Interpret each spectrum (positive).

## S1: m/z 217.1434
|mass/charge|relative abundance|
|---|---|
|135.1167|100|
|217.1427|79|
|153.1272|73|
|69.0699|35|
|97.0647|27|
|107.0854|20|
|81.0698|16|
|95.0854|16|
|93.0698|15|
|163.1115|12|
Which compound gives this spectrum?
The ion is C11H21O4+. Estimated probability 1.00. tR 4.3 min.
Annotated peaks: m/z 69.0699 C5H9+; m/z 81.0698 C6H9+; m/z 93.0698 C7H9+; m/z 95.0854 C7H11+; m/z 97.0647 C6H9O+; m/z 107.0854 C8H11+; m/z 135.1167 C10H15+; m/z 153.1272 C10H17O+; m/z 163.1115 C11H15O+; m/z 217.1427 C11H21O4+ (precursor)

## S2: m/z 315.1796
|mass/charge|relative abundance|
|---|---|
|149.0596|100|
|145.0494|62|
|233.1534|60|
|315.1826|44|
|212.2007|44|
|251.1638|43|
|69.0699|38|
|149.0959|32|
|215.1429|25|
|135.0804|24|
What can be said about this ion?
Tentative composition C16H27O6+. Estimated probability 0.76. tR 4.4 min.
Annotated peaks: m/z 69.0699 C5H9+; m/z 135.0804 C9H11O+; m/z 145.0494 C6H9O4+; m/z 149.0596 C9H9O2+; m/z 149.0959 C10H13O+; m/z 215.1429 C15H19O+; m/z 233.1534 C15H21O2+; m/z 251.1638 C15H23O3+; m/z 315.1826 C16H27O6+ (precursor)

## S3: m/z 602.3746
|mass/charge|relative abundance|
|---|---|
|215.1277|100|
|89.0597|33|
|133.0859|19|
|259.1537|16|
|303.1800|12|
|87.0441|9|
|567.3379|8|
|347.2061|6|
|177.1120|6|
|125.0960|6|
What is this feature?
Likely formula C27H52O13 ([M+NH4]+, ion C27H56NO13+). Estimated probability 0.97. tR 4.3 min.
Annotated peaks: m/z 87.0441 C4H7O2+; m/z 89.0597 C4H9O2+; m/z 125.0960 C8H13O+; m/z 133.0859 C6H13O3+; m/z 177.1120 C8H17O4+; m/z 215.1277 C11H19O4+; m/z 259.1537 C13H23O5+; m/z 303.1800 C15H27O6+; m/z 567.3379 C27H51O12+
Candidates for C27H52O13 [M+NH4]+, with the chance of each: O=C(O)CCCCCCCC(=O)OCCOCCOCCOCCOCCOCCOCCOCCOCCO (in silico) 15%; O=C(CCCCCCCC(=O)OCCOCCOCCOCCOCCO)OCCOCCOCCOCCO (in silico) 7%; not listed 78%

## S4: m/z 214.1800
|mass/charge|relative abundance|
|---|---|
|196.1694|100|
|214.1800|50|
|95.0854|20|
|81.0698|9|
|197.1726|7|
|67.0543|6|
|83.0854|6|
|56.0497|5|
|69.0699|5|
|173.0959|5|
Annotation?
The ion is C12H24NO2+. Estimated probability 1.00. tR 4.1 min.
Annotated peaks: m/z 56.0497 C3H6N+; m/z 67.0543 C5H7+; m/z 69.0699 C5H9+; m/z 81.0698 C6H9+; m/z 83.0854 C6H11+; m/z 95.0854 C7H11+; m/z 196.1694 C12H22NO+; m/z 214.1800 C12H24NO2+ (precursor)

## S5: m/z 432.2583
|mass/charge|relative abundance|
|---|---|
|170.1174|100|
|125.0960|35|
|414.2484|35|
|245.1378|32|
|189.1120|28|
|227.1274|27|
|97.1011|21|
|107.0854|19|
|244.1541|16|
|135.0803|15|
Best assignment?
The ion is C21H38NO8+. Estimated probability 0.93. tR 4.4 min.
Annotated peaks: m/z 97.1011 C7H13+; m/z 107.0854 C8H11+; m/z 125.0960 C8H13O+; m/z 135.0803 C9H11O+; m/z 170.1174 C9H16NO2+; m/z 189.1120 C9H17O4+; m/z 227.1274 C12H19O4+; m/z 244.1541 C12H22NO4+; m/z 245.1378 C12H21O5+; m/z 414.2484 C21H36NO7+

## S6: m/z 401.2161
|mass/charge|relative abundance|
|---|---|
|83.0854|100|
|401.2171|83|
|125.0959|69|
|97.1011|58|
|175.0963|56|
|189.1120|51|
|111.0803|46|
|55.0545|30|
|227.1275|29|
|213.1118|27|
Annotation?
Tentative composition C20H33O8+. Estimated probability 0.70. tR 4.5 min.
Annotated peaks: m/z 55.0545 C4H7+; m/z 83.0854 C6H11+; m/z 97.1011 C7H13+; m/z 111.0803 C7H11O+; m/z 125.0959 C8H13O+; m/z 175.0963 C8H15O4+; m/z 189.1120 C9H17O4+; m/z 213.1118 C11H17O4+; m/z 227.1275 C12H19O4+; m/z 401.2171 C20H33O8+ (precursor)

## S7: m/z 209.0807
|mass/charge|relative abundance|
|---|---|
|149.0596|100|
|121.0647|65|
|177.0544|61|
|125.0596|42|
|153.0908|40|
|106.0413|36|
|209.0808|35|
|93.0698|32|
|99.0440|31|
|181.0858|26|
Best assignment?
The ion is C11H13O4+. Estimated probability 1.00. tR 4.2 min.
Annotated peaks: m/z 93.0698 C7H9+; m/z 99.0440 C5H7O2+; m/z 106.0413 C7H6O+•; m/z 121.0647 C8H9O+; m/z 125.0596 C7H9O2+; m/z 149.0596 C9H9O2+; m/z 153.0908 C9H13O2+; m/z 177.0544 C10H9O3+; m/z 181.0858 C10H13O3+; m/z 209.0808 C11H13O4+ (precursor)

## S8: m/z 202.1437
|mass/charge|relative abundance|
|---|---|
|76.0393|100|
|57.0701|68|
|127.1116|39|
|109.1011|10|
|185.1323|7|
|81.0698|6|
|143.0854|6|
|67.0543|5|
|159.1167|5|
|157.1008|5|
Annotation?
Likely formula C10H19NO3 ([M+H]+, ion C10H20NO3+). Estimated probability 1.00. tR 4.2 min.
Annotated peaks: m/z 57.0701 C4H9+; m/z 67.0543 C5H7+; m/z 76.0393 C2H6NO2+; m/z 81.0698 C6H9+; m/z 109.1011 C8H13+; m/z 127.1116 C8H15O+
Candidates for C10H19NO3 [M+H]+, with the chance of each: Capryloylglycine, CCCCCCCC(=O)NCC(=O)O 49%; not listed 51%

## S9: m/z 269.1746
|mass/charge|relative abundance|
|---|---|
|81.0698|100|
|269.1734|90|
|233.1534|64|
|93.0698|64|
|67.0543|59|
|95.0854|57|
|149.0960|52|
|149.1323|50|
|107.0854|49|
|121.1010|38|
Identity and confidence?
The ion is C15H25O4+. Estimated probability 1.00. tR 4.4 min.
Annotated peaks: m/z 67.0543 C5H7+; m/z 81.0698 C6H9+; m/z 93.0698 C7H9+; m/z 95.0854 C7H11+; m/z 107.0854 C8H11+; m/z 121.1010 C9H13+; m/z 149.0960 C10H13O+; m/z 149.1323 C11H17+; m/z 233.1534 C15H21O2+; m/z 269.1734 C15H25O4+ (precursor)

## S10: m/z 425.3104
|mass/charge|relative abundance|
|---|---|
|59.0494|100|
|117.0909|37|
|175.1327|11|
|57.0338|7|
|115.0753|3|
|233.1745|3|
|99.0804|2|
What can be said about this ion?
Putatively PPG (7) (C21H44O8, [M+H]+): CC(O)COC(C)COC(C)COC(C)COC(C)COC(C)COC(C)CO No standard was run, so an isomer is possible. (Organooxygen compounds). tR 4.5 min.
Annotated peaks: m/z 57.0338 C3H5O+; m/z 59.0494 C3H7O+; m/z 99.0804 C6H11O+; m/z 115.0753 C6H11O2+; m/z 117.0909 C6H13O2+; m/z 175.1327 C9H19O3+; m/z 233.1745 C12H25O4+

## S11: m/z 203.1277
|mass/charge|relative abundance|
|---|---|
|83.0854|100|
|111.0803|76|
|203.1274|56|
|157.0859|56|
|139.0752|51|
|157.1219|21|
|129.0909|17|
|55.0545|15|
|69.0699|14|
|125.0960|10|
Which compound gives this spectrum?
The ion is C10H19O4+. Class: Fatty Acyls. Estimated probability 1.00. tR 4.3 min.
Annotated peaks: m/z 55.0545 C4H7+; m/z 69.0699 C5H9+; m/z 83.0854 C6H11+; m/z 111.0803 C7H11O+; m/z 125.0960 C8H13O+; m/z 129.0909 C7H13O2+; m/z 139.0752 C8H11O2+; m/z 157.0859 C8H13O3+; m/z 157.1219 C9H17O2+; m/z 203.1274 C10H19O4+ (precursor)

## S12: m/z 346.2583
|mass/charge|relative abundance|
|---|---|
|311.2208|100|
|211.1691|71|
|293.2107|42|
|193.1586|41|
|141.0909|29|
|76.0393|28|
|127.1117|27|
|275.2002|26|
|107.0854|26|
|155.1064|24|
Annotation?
The ion is C18H36NO5+. Estimated probability 0.96. tR 4.2 min.
Annotated peaks: m/z 107.0854 C8H11+; m/z 127.1117 C8H15O+; m/z 141.0909 C8H13O2+; m/z 155.1064 C9H15O2+; m/z 211.1691 C13H23O2+; m/z 275.2002 C18H27O2+; m/z 293.2107 C18H29O3+; m/z 311.2208 C18H31O4+

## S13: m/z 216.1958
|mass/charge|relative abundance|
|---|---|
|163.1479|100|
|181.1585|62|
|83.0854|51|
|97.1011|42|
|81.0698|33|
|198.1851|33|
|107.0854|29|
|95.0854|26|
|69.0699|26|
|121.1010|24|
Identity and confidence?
The ion is C12H26NO2+. Estimated probability 1.00. tR 4.3 min.
Annotated peaks: m/z 69.0699 C5H9+; m/z 81.0698 C6H9+; m/z 83.0854 C6H11+; m/z 95.0854 C7H11+; m/z 97.1011 C7H13+; m/z 107.0854 C8H11+; m/z 121.1010 C9H13+; m/z 163.1479 C12H19+; m/z 181.1585 C12H21O+; m/z 198.1851 C12H24NO+

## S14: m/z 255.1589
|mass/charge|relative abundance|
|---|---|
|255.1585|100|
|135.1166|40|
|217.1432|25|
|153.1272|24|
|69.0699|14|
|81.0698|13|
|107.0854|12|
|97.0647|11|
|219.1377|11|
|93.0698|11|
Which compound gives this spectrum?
The ion is C14H23O4+. Estimated probability 0.99. tR 4.1 min.
Annotated peaks: m/z 69.0699 C5H9+; m/z 81.0698 C6H9+; m/z 93.0698 C7H9+; m/z 97.0647 C6H9O+; m/z 107.0854 C8H11+; m/z 135.1166 C10H15+; m/z 153.1272 C10H17O+; m/z 217.1432 C11H21O4+; m/z 219.1377 C14H19O2+; m/z 255.1585 C14H23O4+ (precursor)

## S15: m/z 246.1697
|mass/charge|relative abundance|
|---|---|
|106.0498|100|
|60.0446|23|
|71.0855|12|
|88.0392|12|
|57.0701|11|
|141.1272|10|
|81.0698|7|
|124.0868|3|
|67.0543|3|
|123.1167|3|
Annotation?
The ion is C12H24NO4+. Estimated probability 1.00. tR 4.5 min.
Annotated peaks: m/z 57.0701 C4H9+; m/z 60.0446 C2H6NO+; m/z 71.0855 C5H11+; m/z 81.0698 C6H9+; m/z 88.0392 C3H6NO2+; m/z 106.0498 C3H8NO3+; m/z 141.1272 C9H17O+

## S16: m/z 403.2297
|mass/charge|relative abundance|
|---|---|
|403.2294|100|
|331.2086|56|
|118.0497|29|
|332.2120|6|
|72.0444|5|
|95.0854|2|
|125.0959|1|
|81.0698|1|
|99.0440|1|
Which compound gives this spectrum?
Likely formula C18H36O8 ([M+Na]+, ion C18H36NaO8+). Class: Carboxylic acids and derivatives. Estimated probability 0.93. tR 4.2 min.
Annotated peaks: m/z 331.2086 C15H32NaO6+; m/z 403.2294 C18H36NaO8+ (precursor)
Candidates for C18H36O8 [M+Na]+, with the chance of each: CCC(C)COCCOCCOCCOCCOCCOCCC(=O)O 30%; CCCCCOCCOCCOCCOCCOCCOCCC(=O)O 30%; not listed 40%

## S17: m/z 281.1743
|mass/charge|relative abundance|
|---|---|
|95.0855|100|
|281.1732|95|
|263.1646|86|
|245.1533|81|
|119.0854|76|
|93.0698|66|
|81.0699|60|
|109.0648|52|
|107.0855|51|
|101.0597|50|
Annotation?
The ion is C16H25O4+. Estimated probability 1.00. tR 4.3 min.
Annotated peaks: m/z 81.0699 C6H9+; m/z 93.0698 C7H9+; m/z 95.0855 C7H11+; m/z 101.0597 C5H9O2+; m/z 107.0855 C8H11+; m/z 109.0648 C7H9O+; m/z 119.0854 C9H11+; m/z 245.1533 C16H21O2+; m/z 263.1646 C16H23O3+; m/z 281.1732 C16H25O4+ (precursor)
Candidates for C16H24O4 [M+H]+, with the chance of each: CC1CCCC=CC2CC(O)CC2C(O)C=CC(=O)O1 18%; not listed 82%

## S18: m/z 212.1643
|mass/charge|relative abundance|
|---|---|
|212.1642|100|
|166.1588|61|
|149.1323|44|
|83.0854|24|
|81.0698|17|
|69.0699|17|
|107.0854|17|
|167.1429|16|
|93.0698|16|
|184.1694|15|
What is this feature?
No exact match. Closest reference: Dodecanedioic acid, O=C(O)CCCCCCCCCCC(=O)O ([M+H-H2O]+ 213.1485), shifted by -0.9840 (+HN -O). That gives C12H22NO2+. Treat the relationship as a lead only. tR 4.2 min.
Annotated peaks: m/z 69.0699 C5H9+; m/z 81.0698 C6H9+; m/z 83.0854 C6H11+; m/z 93.0698 C7H9+; m/z 107.0854 C8H11+; m/z 149.1323 C11H17+; m/z 166.1588 C11H20N+; m/z 167.1429 C11H19O+; m/z 212.1642 C12H22NO2+ (precursor)

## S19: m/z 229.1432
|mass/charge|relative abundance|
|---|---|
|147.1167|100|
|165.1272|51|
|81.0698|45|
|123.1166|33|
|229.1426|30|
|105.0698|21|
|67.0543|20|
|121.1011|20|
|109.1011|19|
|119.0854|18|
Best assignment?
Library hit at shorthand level: FA 12:2;O2 | C12H20O4 | [M+H]+. Class: fatty acid. tR 4.5 min.
Annotated peaks: m/z 67.0543 C5H7+; m/z 81.0698 C6H9+; m/z 105.0698 C8H9+; m/z 109.1011 C8H13+; m/z 119.0854 C9H11+; m/z 121.1011 C9H13+; m/z 123.1166 C9H15+; m/z 147.1167 C11H15+; m/z 165.1272 C11H17O+; m/z 229.1426 C12H21O4+ (precursor)

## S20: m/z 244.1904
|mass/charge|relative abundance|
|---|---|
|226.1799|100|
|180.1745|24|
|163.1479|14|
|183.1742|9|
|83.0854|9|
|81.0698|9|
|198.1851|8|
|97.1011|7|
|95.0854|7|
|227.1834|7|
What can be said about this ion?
The ion is C13H26NO3+. Class: Fatty Acyls. Estimated probability 1.00. tR 4.5 min.
Annotated peaks: m/z 81.0698 C6H9+; m/z 83.0854 C6H11+; m/z 95.0854 C7H11+; m/z 97.1011 C7H13+; m/z 163.1479 C12H19+; m/z 180.1745 C12H22N+; m/z 183.1742 C12H23O+; m/z 198.1851 C12H24NO+; m/z 226.1799 C13H24NO2+

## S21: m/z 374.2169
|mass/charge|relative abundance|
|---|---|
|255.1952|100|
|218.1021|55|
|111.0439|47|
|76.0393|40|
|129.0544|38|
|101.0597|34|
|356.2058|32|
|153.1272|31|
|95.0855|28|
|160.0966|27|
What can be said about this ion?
Likely formula C18H31NO7 ([M+H]+, ion C18H32NO7+). Estimated probability 0.95. tR 4.5 min.
Annotated peaks: m/z 76.0393 C2H6NO2+; m/z 95.0855 C7H11+; m/z 101.0597 C5H9O2+; m/z 111.0439 C6H7O2+; m/z 129.0544 C6H9O3+; m/z 153.1272 C10H17O+; m/z 160.0966 C7H14NO3+; m/z 218.1021 C9H16NO5+; m/z 255.1952 C15H27O3+; m/z 356.2058 C18H30NO6+

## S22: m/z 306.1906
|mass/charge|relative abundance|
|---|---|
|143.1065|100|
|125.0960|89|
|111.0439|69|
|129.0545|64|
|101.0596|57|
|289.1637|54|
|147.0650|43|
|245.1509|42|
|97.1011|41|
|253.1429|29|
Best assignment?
The ion is C14H28NO6+. Estimated probability 1.00. tR 4.4 min.
Annotated peaks: m/z 97.1011 C7H13+; m/z 101.0596 C5H9O2+; m/z 111.0439 C6H7O2+; m/z 125.0960 C8H13O+; m/z 129.0545 C6H9O3+; m/z 143.1065 C8H15O2+; m/z 147.0650 C6H11O4+; m/z 253.1429 C14H21O4+; m/z 289.1637 C14H25O6+

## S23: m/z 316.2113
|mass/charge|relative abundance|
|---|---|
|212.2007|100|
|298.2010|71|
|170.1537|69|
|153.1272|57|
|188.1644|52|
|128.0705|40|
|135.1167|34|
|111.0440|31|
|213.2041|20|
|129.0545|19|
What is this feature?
Likely formula C16H29NO5 ([M+H]+, ion C16H30NO5+). Estimated probability 0.77. tR 4.5 min.
Annotated peaks: m/z 111.0440 C6H7O2+; m/z 128.0705 C6H10NO2+; m/z 129.0545 C6H9O3+; m/z 135.1167 C10H15+; m/z 153.1272 C10H17O+; m/z 170.1537 C10H20NO+; m/z 188.1644 C10H22NO2+; m/z 212.2007 C13H26NO+; m/z 298.2010 C16H28NO4+

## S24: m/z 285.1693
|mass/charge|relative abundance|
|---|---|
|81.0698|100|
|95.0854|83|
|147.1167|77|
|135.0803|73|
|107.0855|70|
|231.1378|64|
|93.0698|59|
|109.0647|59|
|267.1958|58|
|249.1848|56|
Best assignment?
Likely formula C15H24O5 ([M+H]+, ion C15H25O5+). Estimated probability 0.92. tR 4.3 min.
Annotated peaks: m/z 81.0698 C6H9+; m/z 93.0698 C7H9+; m/z 95.0854 C7H11+; m/z 107.0855 C8H11+; m/z 109.0647 C7H9O+; m/z 135.0803 C9H11O+; m/z 147.1167 C11H15+; m/z 231.1378 C15H19O2+

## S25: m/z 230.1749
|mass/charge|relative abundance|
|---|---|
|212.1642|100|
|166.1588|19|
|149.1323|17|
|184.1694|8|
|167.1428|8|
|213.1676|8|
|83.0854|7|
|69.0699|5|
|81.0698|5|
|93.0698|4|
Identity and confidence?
Likely formula C12H23NO3 ([M+H]+, ion C12H24NO3+). Class: Fatty Acyls. Estimated probability 0.98. tR 4.2 min.
Annotated peaks: m/z 69.0699 C5H9+; m/z 81.0698 C6H9+; m/z 83.0854 C6H11+; m/z 93.0698 C7H9+; m/z 149.1323 C11H17+; m/z 166.1588 C11H20N+; m/z 167.1428 C11H19O+; m/z 184.1694 C11H22NO+; m/z 212.1642 C12H22NO2+
Candidates for C12H23NO3 [M+H]+, with the chance of each: 12-amino-12-oxododecanoic acid, NC(=O)CCCCCCCCCCC(=O)O (in silico) 21%; not listed 79%

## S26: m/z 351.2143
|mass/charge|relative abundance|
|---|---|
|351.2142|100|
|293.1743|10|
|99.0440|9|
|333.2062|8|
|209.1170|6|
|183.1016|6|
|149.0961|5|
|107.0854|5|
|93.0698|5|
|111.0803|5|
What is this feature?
The ion is C20H31O5+. Estimated probability 1.00. tR 4.3 min.
Annotated peaks: m/z 93.0698 C7H9+; m/z 99.0440 C5H7O2+; m/z 107.0854 C8H11+; m/z 111.0803 C7H11O+; m/z 149.0961 C10H13O+; m/z 183.1016 C10H15O3+; m/z 209.1170 C12H17O3+; m/z 293.1743 C17H25O4+; m/z 333.2062 C20H29O4+; m/z 351.2142 C20H31O5+ (precursor)

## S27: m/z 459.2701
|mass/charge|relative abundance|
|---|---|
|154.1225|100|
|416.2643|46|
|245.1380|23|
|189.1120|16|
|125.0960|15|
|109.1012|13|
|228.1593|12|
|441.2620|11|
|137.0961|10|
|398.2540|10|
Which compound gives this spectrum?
Likely formula C22H38N2O8 ([M+H]+, ion C22H39N2O8+). Estimated probability 0.92. tR 4.3 min.
Annotated peaks: m/z 109.1012 C8H13+; m/z 125.0960 C8H13O+; m/z 137.0961 C9H13O+; m/z 154.1225 C9H16NO+; m/z 189.1120 C9H17O4+; m/z 228.1593 C12H22NO3+; m/z 245.1380 C12H21O5+; m/z 398.2540 C21H36NO6+; m/z 416.2643 C21H38NO7+

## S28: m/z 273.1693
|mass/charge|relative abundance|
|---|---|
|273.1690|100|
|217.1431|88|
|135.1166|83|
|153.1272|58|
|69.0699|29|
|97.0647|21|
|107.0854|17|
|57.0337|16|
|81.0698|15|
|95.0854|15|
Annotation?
Likely formula C14H24O5 ([M+H]+, ion C14H25O5+). Estimated probability 0.87. tR 4.1 min.
Annotated peaks: m/z 57.0337 C3H5O+; m/z 69.0699 C5H9+; m/z 81.0698 C6H9+; m/z 95.0854 C7H11+; m/z 97.0647 C6H9O+; m/z 107.0854 C8H11+; m/z 135.1166 C10H15+; m/z 153.1272 C10H17O+; m/z 217.1431 C11H21O4+; m/z 273.1690 C14H25O5+ (precursor)

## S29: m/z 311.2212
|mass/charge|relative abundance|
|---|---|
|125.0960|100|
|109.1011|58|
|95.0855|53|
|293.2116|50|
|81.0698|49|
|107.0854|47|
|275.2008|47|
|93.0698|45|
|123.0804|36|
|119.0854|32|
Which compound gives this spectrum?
The ion is C18H31O4+. Estimated probability 1.00. tR 4.3 min.
Annotated peaks: m/z 81.0698 C6H9+; m/z 93.0698 C7H9+; m/z 95.0855 C7H11+; m/z 107.0854 C8H11+; m/z 109.1011 C8H13+; m/z 119.0854 C9H11+; m/z 123.0804 C8H11O+; m/z 125.0960 C8H13O+; m/z 275.2008 C18H27O2+; m/z 293.2116 C18H29O3+

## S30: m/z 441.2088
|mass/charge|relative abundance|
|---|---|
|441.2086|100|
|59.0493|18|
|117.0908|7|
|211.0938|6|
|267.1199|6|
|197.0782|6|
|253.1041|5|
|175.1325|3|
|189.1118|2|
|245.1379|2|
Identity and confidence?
Likely formula C20H34O9 ([M+Na]+, ion C20H34NaO9+). Estimated probability 0.95. tR 4.5 min.
Annotated peaks: m/z 59.0493 C3H7O+; m/z 117.0908 C6H13O2+; m/z 175.1325 C9H19O3+; m/z 189.1118 C9H17O4+; m/z 197.0782 C8H14NaO4+; m/z 211.0938 C9H16NaO4+; m/z 245.1379 C12H21O5+; m/z 253.1041 C11H18NaO5+; m/z 267.1199 C12H20NaO5+; m/z 441.2086 C20H34NaO9+ (precursor)

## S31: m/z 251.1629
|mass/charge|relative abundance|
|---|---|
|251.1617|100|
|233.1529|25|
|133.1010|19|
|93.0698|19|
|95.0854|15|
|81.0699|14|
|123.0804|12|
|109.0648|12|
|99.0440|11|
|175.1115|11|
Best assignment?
No annotation. tR 4.3 min.

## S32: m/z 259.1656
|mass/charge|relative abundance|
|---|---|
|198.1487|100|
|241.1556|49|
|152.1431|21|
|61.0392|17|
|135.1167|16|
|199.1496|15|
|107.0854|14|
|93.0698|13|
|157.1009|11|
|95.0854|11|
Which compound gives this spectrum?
Likely formula C12H22N2O4 ([M+H]+, ion C12H23N2O4+). Estimated probability 0.91. tR 4.1 min.
Annotated peaks: m/z 93.0698 C7H9+; m/z 95.0854 C7H11+; m/z 107.0854 C8H11+; m/z 135.1167 C10H15+; m/z 152.1431 C10H18N+; m/z 198.1487 C11H20NO2+
Candidates for C12H22N2O4 [M+H]+, with the chance of each: NC(=O)NC(=O)CCCCCCCCCC(=O)O (in silico) 18%; not listed 82%

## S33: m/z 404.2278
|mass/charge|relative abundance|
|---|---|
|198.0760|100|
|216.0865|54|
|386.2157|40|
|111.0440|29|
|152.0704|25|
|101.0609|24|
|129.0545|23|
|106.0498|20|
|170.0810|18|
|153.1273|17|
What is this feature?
Likely formula C19H33NO8 ([M+H]+, ion C19H34NO8+). Estimated probability 0.97. tR 4.5 min.
Annotated peaks: m/z 106.0498 C3H8NO3+; m/z 111.0440 C6H7O2+; m/z 129.0545 C6H9O3+; m/z 152.0704 C8H10NO2+; m/z 153.1273 C10H17O+; m/z 170.0810 C8H12NO3+; m/z 198.0760 C9H12NO4+; m/z 216.0865 C9H14NO5+; m/z 386.2157 C19H32NO7+

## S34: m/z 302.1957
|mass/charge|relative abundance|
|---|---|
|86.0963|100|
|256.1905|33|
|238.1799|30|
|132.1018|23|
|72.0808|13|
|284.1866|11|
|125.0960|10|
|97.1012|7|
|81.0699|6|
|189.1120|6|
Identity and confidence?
Likely formula C15H27NO5 ([M+H]+, ion C15H28NO5+). Estimated probability 0.98. tR 4.2 min.
Annotated peaks: m/z 72.0808 C4H10N+; m/z 81.0699 C6H9+; m/z 86.0963 C5H12N+; m/z 97.1012 C7H13+; m/z 125.0960 C8H13O+; m/z 132.1018 C6H14NO2+; m/z 189.1120 C9H17O4+; m/z 238.1799 C14H24NO2+; m/z 256.1905 C14H26NO3+
Candidates for C15H27NO5 [M+H]+, with the chance of each: 9-[[(1S)-1-carboxy-3-methylbutyl]amino]-9-oxononanoic acid, CC(C)CC(NC(=O)CCCCCCCC(=O)O)C(=O)O (in silico) 12%; CCC(C)C(NC(=O)CCCCCCCC(=O)O)C(=O)O (in silico) 3%; not listed 85%

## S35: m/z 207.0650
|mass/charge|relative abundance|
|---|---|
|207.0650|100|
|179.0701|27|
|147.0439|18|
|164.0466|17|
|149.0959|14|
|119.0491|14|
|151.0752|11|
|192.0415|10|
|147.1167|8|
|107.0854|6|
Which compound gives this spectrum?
The ion is C11H11O4+. Estimated probability 1.00. tR 4.5 min.
Annotated peaks: m/z 107.0854 C8H11+; m/z 119.0491 C8H7O+; m/z 147.0439 C9H7O2+; m/z 151.0752 C9H11O2+; m/z 164.0466 C9H8O3+•; m/z 179.0701 C10H11O3+; m/z 192.0415 C10H8O4+•; m/z 207.0650 C11H11O4+ (precursor)

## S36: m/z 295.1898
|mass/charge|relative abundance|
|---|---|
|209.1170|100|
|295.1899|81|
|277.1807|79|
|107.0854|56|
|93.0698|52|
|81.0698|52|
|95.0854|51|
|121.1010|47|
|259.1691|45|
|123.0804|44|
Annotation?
The ion is C17H27O4+. Estimated probability 1.00. tR 4.4 min.
Annotated peaks: m/z 81.0698 C6H9+; m/z 93.0698 C7H9+; m/z 95.0854 C7H11+; m/z 107.0854 C8H11+; m/z 121.1010 C9H13+; m/z 123.0804 C8H11O+; m/z 209.1170 C12H17O3+; m/z 259.1691 C17H23O2+; m/z 295.1899 C17H27O4+ (precursor)

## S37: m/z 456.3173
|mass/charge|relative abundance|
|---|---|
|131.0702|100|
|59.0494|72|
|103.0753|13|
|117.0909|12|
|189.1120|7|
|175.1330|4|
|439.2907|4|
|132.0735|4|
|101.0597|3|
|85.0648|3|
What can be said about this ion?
Likely formula C21H42O9 ([M+NH4]+, ion C21H46NO9+). Estimated probability 0.96. tR 4.5 min.
Annotated peaks: m/z 59.0494 C3H7O+; m/z 103.0753 C5H11O2+; m/z 117.0909 C6H13O2+; m/z 131.0702 C6H11O3+; m/z 175.1330 C9H19O3+; m/z 189.1120 C9H17O4+; m/z 439.2907 C21H43O9+
Candidates for C21H42O9 [M+NH4]+, with the chance of each: CC(O)COC(C)COC(C)COC(C)COC(C)COC(C)COC(C)C(=O)O (in silico) 15%; CC(O)COC(C)COC(C)COC(C)COC(C)COC(C)COCCC(=O)O 5%; not listed 80%

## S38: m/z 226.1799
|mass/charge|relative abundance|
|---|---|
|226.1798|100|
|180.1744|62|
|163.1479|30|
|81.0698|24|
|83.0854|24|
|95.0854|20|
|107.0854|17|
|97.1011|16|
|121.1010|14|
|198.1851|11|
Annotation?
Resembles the [M+H-H2O]+ spectrum of FA 13:1;O2 (m/z 227.1642); the precursor differs by +HN -O. That gives C13H24NO2+. Probably O replaced by NH (such as acid to amide); the site is not known. The link is tentative. tR 4.5 min.
Annotated peaks: m/z 81.0698 C6H9+; m/z 83.0854 C6H11+; m/z 95.0854 C7H11+; m/z 97.1011 C7H13+; m/z 107.0854 C8H11+; m/z 121.1010 C9H13+; m/z 163.1479 C12H19+; m/z 180.1744 C12H22N+; m/z 226.1798 C13H24NO2+ (precursor)

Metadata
Source given for the study: built environment
MS platform: Q Exactive
Material: metal surface swab
Method: C18 positive ESI Q Exactive Plus
Setting: office building
Surface location: stair_handrail
Extract: 50% ethanol
Dataset: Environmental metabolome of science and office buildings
Keywords: built environment
Accession: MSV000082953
